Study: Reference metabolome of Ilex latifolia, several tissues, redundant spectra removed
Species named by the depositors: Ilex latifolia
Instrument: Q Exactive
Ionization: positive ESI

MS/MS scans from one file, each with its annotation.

{"title": "F1", "parentMz": 563.3943, "precursorCharge": "1+", "ce": 27.5, "m_z": [55.055,67.055,79.055,81.071,91.055,93.070,95.086,105.070,107.086,109.102,119.086,121.102,545.383,563.387], "ab": [36,100,48,93,47,61,62,47,41,34,45,35,86,38], "label": ["C4H7+","C5H7+","C6H7+","C6H9+","C7H7+","C7H9+","C7H11+","C8H9+","C8H11+","C8H13+","C9H11+","C9H13+","C33H53O6+ (H2O lost)",""]}
Assignment: The ion is C33H55O7+. Confidence 0.96.

{"title": "F2", "parentMz": 564.1924, "precursorCharge": "1+", "ce": 27.5, "m_z": [85.029,131.049,187.039,191.071,204.042,215.071,219.065,243.065,257.082,260.068,275.091,277.071,319.082,337.092], "ab": [21,15,11,24,12,12,25,12,12,27,100,14,38,77], "label": ["C4H5O2+","C9H7O+","C11H7O3+","C11H11O3+","C11H8O4+•","C13H11O3+","C12H11O4+","C14H11O4+","C15H13O4+","C14H12O5+•","C15H15O5+","C14H13O6+","","C16H17O8+"]}
Assignment: Ion C23H34NO15+, likely [M+NH4]+ of C23H30O15; structure open. Confidence 0.98.

{"title": "F3", "parentMz": 564.1928, "precursorCharge": "1+", "ce": 27.5, "m_z": [85.029,145.029,163.039,167.070,177.055,209.081,217.050,219.066,247.061,275.055,293.066,305.065,335.076,353.087], "ab": [16,21,7,100,53,80,45,7,7,9,15,10,10,31], "label": ["C4H5O2+","C9H5O2+","C9H7O3+","C9H11O3+","C10H9O3+","C11H13O4+","C12H9O4+","C12H11O4+","C13H11O5+","","C14H13O7+","C15H13O7+","","C16H17O9+"]}
Assignment: Ion C23H34NO15+, likely [M+NH4]+ of C23H30O15; structure open. Confidence 0.95.

{"title": "F4", "parentMz": 565.1186, "precursorCharge": "1+", "ce": 27.5, "m_z": [69.034,81.034,85.029,87.008,97.029,109.029,127.039,153.018,159.029,229.050,274.047,285.040,302.042,317.065], "ab": [7,8,13,5,5,7,10,7,4,3,4,4,12,100], "label": ["C4H5O+","C5H5O+","C4H5O2+","C3H3O3+","C5H5O2+","C6H5O2+","C6H7O3+","C7H5O4+","C6H7O5+","","","C15H9O6+","C15H10O7+•","C16H13O7+"]}
Assignment: Isorhamnetin 3-(6''-malonylglucoside), COc1cc(-c2oc3cc(O)cc(O)c3c(=O)c2OC2OC(COC(=O)CC(=O)O)C(O)C(O)C2O)ccc1O or a close isomer (C25H24O15, [M+H]+). Likely class: Flavonoids. Confidence 0.91.
Ranked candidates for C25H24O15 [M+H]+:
  Isorhamnetin 3-(6''-malonylglucoside), COc1cc(-c2oc3cc(O)cc(O)c3c(=O)c2OC2OC(COC(=O)CC(=O)O)C(O)C(O)C2O)ccc1O (0.48)
  not listed (0.52)

{"title": "F5", "parentMz": 565.1551, "precursorCharge": "1+", "ce": 27.5, "m_z": [67.019,69.034,81.034,85.029,137.060,151.076,153.018,163.075,165.091,167.070,171.029,179.034,191.070,317.102], "ab": [6,3,3,6,4,4,100,6,7,5,29,12,26,82], "label": ["C4H3O+","","","C4H5O2+","","","C7H5O4+","C10H11O2+","C10H13O2+","C9H11O3+","C7H7O5+","C9H7O4+","C11H11O3+","C17H17O6+"]}
Assignment: Ion C26H29O14+, likely [M+H]+ of C26H28O14; structure open. Confidence 0.96.
Ranked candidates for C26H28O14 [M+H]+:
  COc1ccc(C2CC(=O)c3c(O)cc(OC4OC(COC(=O)CC(=O)O)C(O)C(O)C4O)cc3O2)cc1OC (in silico) (0.15)
  not listed (0.85)

{"title": "F6", "parentMz": 565.1915, "precursorCharge": "1+", "ce": 27.5, "m_z": [79.055,81.071,85.029,109.065,131.049,137.060,155.071,167.070,521.202,565.186], "ab": [3,3,4,12,8,10,6,100,3,5], "label": ["","","","C7H9O+","C9H7O+","C8H9O2+","C8H11O3+","C9H11O3+","","C27H33O13+ (precursor)"]}
Assignment: The ion is C27H33O13+. Confidence 0.96.

{"title": "F7", "parentMz": 566.3174, "precursorCharge": "1+", "ce": 27.5, "m_z": [71.050,81.071,85.029,93.070,95.086,105.070,107.086,125.096,133.101,143.107,149.133,167.143,219.174,237.185], "ab": [38,41,34,31,44,50,35,38,82,80,33,100,94,31], "label": ["C4H7O+","C6H9+","C4H5O2+","C7H9+","C7H11+","C8H9+","C8H11+","C8H13O+","C10H13+","C8H15O2+","C11H17+","C11H19O+","C15H23O+","C15H25O2+"]}
Assignment: Ion C26H48NO12+, likely [M+NH4]+ of C26H44O12; structure open. Confidence 0.99.

{"title": "F8", "parentMz": 566.3177, "precursorCharge": "1+", "ce": 27.5, "m_z": [71.050,81.071,85.029,95.086,105.070,107.086,119.086,125.096,133.101,143.107,147.117,167.143,219.174,318.069], "ab": [51,55,66,28,68,38,30,38,98,100,30,37,91,34], "label": ["C4H7O+","C6H9+","C4H5O2+","C7H11+","C8H9+","C8H11+","C9H11+","C8H13O+","C10H13+","C8H15O2+","C11H15+","C11H19O+","C15H23O+",""]}
Assignment: Ion C26H48NO12+, likely [M+NH4]+ of C26H44O12; structure open. Confidence 0.97.

{"title": "F9", "parentMz": 567.3141, "precursorCharge": "1+", "ce": 27.5, "m_z": [67.055,79.055,81.071,85.029,91.055,93.070,95.086,105.070,107.086,119.086,121.102,283.151,339.178,567.314], "ab": [3,2,5,3,2,2,4,3,2,3,2,11,6,100], "label": ["C5H7+","C6H7+","C6H9+","C4H5O2+","C7H7+","C7H9+","C7H11+","C8H9+","C8H11+","C9H11+","C9H13+","C13H24NaO5+","C16H28NaO6+","C28H48NaO10+ (precursor)"]}
Assignment: Ion C28H48NaO10+, likely [M+Na]+ of C28H48O10; structure open. Confidence 0.92.

{"title": "F10", "parentMz": 568.2026, "precursorCharge": "1+", "ce": 27.5, "m_z": [69.034,85.029,97.029,137.059,145.029,145.050,177.055,181.065,195.065,241.086,273.112,293.081,325.107,353.102], "ab": [19,55,26,17,25,15,64,15,17,19,100,19,37,76], "label": ["C4H5O+","C4H5O2+","C5H5O2+","C8H9O2+","C9H5O2+","C6H9O4+","C10H9O3+","C13H9O+","C10H11O4+","C15H13O3+","C16H17O4+","C18H13O4+","C19H17O5+",""]}
Assignment: Ion C26H34NO13+, likely [M+NH4]+ of C26H30O13; structure open. Confidence 0.98.

{"title": "F11", "parentMz": 568.3328, "precursorCharge": "1+", "ce": 27.5, "m_z": [81.071,85.029,93.070,97.029,105.070,107.086,109.102,119.086,127.112,133.101,135.117,203.179,221.190,373.139], "ab": [92,69,42,42,59,58,39,86,37,40,100,61,74,72], "label": ["C6H9+","C4H5O2+","C7H9+","C5H5O2+","C8H9+","C8H11+","C8H13+","C9H11+","C8H15O+","C10H13+","C10H15+","C15H23+","C15H25O+",""]}
Assignment: Ion C26H50NO12+, likely [M+NH4]+ of C26H46O12; structure open. Confidence 0.96.

{"title": "F12", "parentMz": 572.2341, "precursorCharge": "1+", "ce": 27.5, "m_z": [103.055,107.049,120.081,166.086,177.055,197.081,209.081], "ab": [7,4,100,50,3,4,3], "label": ["C8H7+","","C8H10N+","C9H12NO2+","","",""]}
Assignment: Tentative composition C26H38NO13+. Confidence 0.83.
